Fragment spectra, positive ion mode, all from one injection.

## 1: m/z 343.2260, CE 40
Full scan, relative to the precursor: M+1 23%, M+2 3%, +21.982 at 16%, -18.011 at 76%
  67.0543 : 53 = C5H7+
  71.0492 : 28 = C4H7O+
  79.0543 : 47 = C6H7+
  81.0699 : 35 = C6H9+
  91.0542 : 62 = C7H7+
  93.0699 : 50 = C7H9+
  95.0491 : 23 = C6H7O+
  95.0855 : 33 = C7H11+
  105.0335 : 52 = C7H5O+
  105.0698 : 42 = C8H9+
  107.0854 : 22 = C8H11+
  117.0698 : 52 = C9H9+
  119.0854 : 34 = C9H11+
  129.0698 : 42 = C10H9+
  131.0855 : 53 = C10H11+
  133.1011 : 27 = C10H13+
  141.0700 : 22 = C11H9+
  143.0854 : 31 = C11H11+
  145.1013 : 33 = C11H13+
  157.1012 : 24 = C12H13+
  159.1168 : 20 = C12H15+
  163.0754 : 37 = C10H11O2+
  169.1013 : 33 = C13H13+
  171.1167 : 23 = C13H15+
  181.1009 : 21 = C14H13+
  183.1170 : 20 = C14H15+
  325.2153 : 66 = C22H29O2+
  343.2260 : 100 = C22H31O3+ (precursor)
ID: The ion is C22H31O3+. Estimated probability 1.00. It comes off at 8.6 min.

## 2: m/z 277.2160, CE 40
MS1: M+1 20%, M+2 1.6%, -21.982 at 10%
  55.0545 : 10 = C4H7+
  67.0543 : 27 = C5H7+
  69.0699 : 11 = C5H9+
  79.0542 : 64 = C6H7+
  81.0699 : 31 = C6H9+
  83.0855 : 6 = C6H11+
  91.0542 : 26 = C7H7+
  93.0699 : 100 = C7H9+
  95.0491 : 10 = C6H7O+
  95.0855 : 21 = C7H11+
  105.0699 : 16 = C8H9+
  107.0855 : 51 = C8H11+
  109.1011 : 11 = C8H13+
  117.0699 : 4
  119.0856 : 10 = C9H11+
  121.1011 : 44 = C9H13+
  131.0856 : 4
  133.1010 : 12 = C10H13+
  135.1168 : 51 = C10H15+
  145.1011 : 4 = C11H13+
  147.1169 : 10 = C11H15+
  149.1325 : 24 = C11H17+
  161.1324 : 5 = C12H17+
  163.1482 : 7 = C12H19+
  235.1692 : 7 = C15H23O2+
  241.1950 : 4
  259.2051 : 5 = C18H27O+
  277.2157 : 89 = C18H29O2+ (precursor)
ID: The ion is C18H29O2+. Estimated probability 1.00. It comes off at 8.7 min.

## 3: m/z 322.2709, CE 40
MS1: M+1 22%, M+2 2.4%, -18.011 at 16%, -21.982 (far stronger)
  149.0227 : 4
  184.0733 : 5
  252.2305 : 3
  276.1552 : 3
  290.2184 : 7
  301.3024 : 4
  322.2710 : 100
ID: No annotation. It comes off at 8.7 min.

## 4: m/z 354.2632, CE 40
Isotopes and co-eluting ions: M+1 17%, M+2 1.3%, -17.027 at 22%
  67.0543 : 79 = C5H7+
  69.0700 : 39 = C5H9+
  71.0492 : 19 = C4H7O+
  79.0541 : 64 = C6H7+
  81.0698 : 54 = C6H9+
  87.0439 : 25 = C4H7O2+
  88.0759 : 19
  91.0542 : 100 = C7H7+
  91.0570 : 21
  93.0700 : 85 = C7H9+
  95.0855 : 46 = C7H11+
  105.0699 : 84 = C8H9+
  107.0854 : 35 = C8H11+
  117.0697 : 68 = C9H9+
  119.0854 : 57 = C9H11+
  121.1011 : 43 = C9H13+
  129.0699 : 44 = C10H9+
  131.0855 : 52 = C10H11+
  133.1011 : 32 = C10H13+
  143.0853 : 49 = C11H11+
  147.0801 : 25 = C10H11O+
  147.1168 : 38 = C11H15+
  157.1012 : 20 = C12H13+
  165.0907 : 25 = C10H13O2+
  171.1162 : 23 = C13H15+
  301.2161 : 38 = C20H29O2+
  303.7448 : 21
  303.7615 : 21
ID: The ion is C20H36NO4+. Estimated probability 1.00. It comes off at 8.7 min.

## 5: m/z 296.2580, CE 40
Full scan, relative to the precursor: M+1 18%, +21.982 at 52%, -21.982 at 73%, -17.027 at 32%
  55.0545 : 8 = C4H7+
  57.0701 : 100 = C4H9+
  67.0543 : 48 = C5H7+
  69.0699 : 11 = C5H9+
  79.0541 : 15 = C6H7+
  81.0699 : 49 = C6H9+
  91.0544 : 9 = C7H7+
  91.0573 : 9
  93.0698 : 15 = C7H9+
  95.0855 : 37 = C7H11+
  107.0855 : 9 = C8H11+
  109.1012 : 30 = C8H13+
  119.0854 : 11 = C9H11+
  123.1168 : 10 = C9H15+
  127.1117 : 85 = C8H15O+
  135.1169 : 29 = C10H15+
  137.0960 : 11 = C9H13O+
  153.1272 : 16 = C10H17O+
  155.1426 : 7 = C10H19O+
  169.1224 : 38 = C10H17O2+
  208.9459 : 6
  233.2254 : 6 = C17H29+
  243.2097 : 6 = C18H27+
  261.2214 : 19 = C18H29O+
  266.9987 : 20
  279.2315 : 93 = C18H31O2+
  283.0297 : 19
  296.2574 : 34 = C18H34NO2+ (precursor)
ID: The ion is C18H34NO2+. Estimated probability 0.99. It comes off at 8.7 min.

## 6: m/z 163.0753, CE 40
  53.0389 : 2
  61.0398 : 2
  79.0542 : 6 = C6H7+
  91.0542 : 2
  93.0698 : 4
  95.0491 : 19 = C6H7O+
  95.0855 : 2
  105.0335 : 100 = C7H5O+
  107.0492 : 2
  107.0853 : 4
  121.1012 : 2
  123.9453 : 2
  133.0284 : 16 = C8H5O2+
  135.0440 : 14 = C8H7O2+
  163.0752 : 17 = C10H11O2+ (precursor)
ID: The ion is C10H11O2+. Estimated probability 1.00. It comes off at 8.7 min.
Chance of each structure for C10H10O2 [M+H]+: Allyl benzoate, C=CCOC(=O)c1ccccc1, p=0.29 | Benzoylacetone, CC(=O)CC(=O)c1ccccc1, p=0.05 | other, p=0.66

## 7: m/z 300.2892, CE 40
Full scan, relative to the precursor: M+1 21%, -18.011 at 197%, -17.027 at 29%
  55.0545 : 7 = C4H7+
  56.0497 : 8 = C3H6N+
  67.0544 : 14 = C5H7+
  79.0543 : 9 = C6H7+
  81.0700 : 12 = C6H9+
  83.0856 : 7 = C6H11+
  89.0598 : 9
  91.0543 : 13 = C7H7+
  93.0699 : 17 = C7H9+
  95.0855 : 10 = C7H11+
  105.0698 : 10 = C8H9+
  107.0856 : 10 = C8H11+
  117.0699 : 23
  121.1014 : 6 = C9H13+
  129.0699 : 13
  131.0854 : 17
  133.1012 : 6 = C10H13+
  143.0857 : 5
  145.1012 : 10
  157.1014 : 8
  171.1167 : 8
  208.9451 : 6
  241.1952 : 7
  252.2680 : 9 = C17H34N+
  264.2679 : 7 = C18H34N+
  282.2785 : 100 = C18H36NO+
  283.2049 : 9
  300.2895 : 12 = C18H38NO2+ (precursor)
ID: C18H38NO2+; most likely C18H37NO2 as [M+H]+. No structure assigned. Estimated probability 0.97. It comes off at 8.7 min.

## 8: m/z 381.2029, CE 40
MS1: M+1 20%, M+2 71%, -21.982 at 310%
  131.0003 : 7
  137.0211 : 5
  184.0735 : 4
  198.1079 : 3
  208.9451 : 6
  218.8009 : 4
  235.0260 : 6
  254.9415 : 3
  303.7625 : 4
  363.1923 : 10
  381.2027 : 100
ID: Not annotated. It comes off at 8.7 min.

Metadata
Organism or sample type: Homo sapiens
Instrument: Thermo Q Exactive HF-X Orbitrap
Treatment: beta-glucan
Method: reversed phase C18, positive mode
Material: monocytes (cultured cells)
Sample metadata: chromatography: Reversed phase; ACQUITY UPLC BEH C18 (100 x 2.1mm,1.7um); sample source: Cultured cells
Project: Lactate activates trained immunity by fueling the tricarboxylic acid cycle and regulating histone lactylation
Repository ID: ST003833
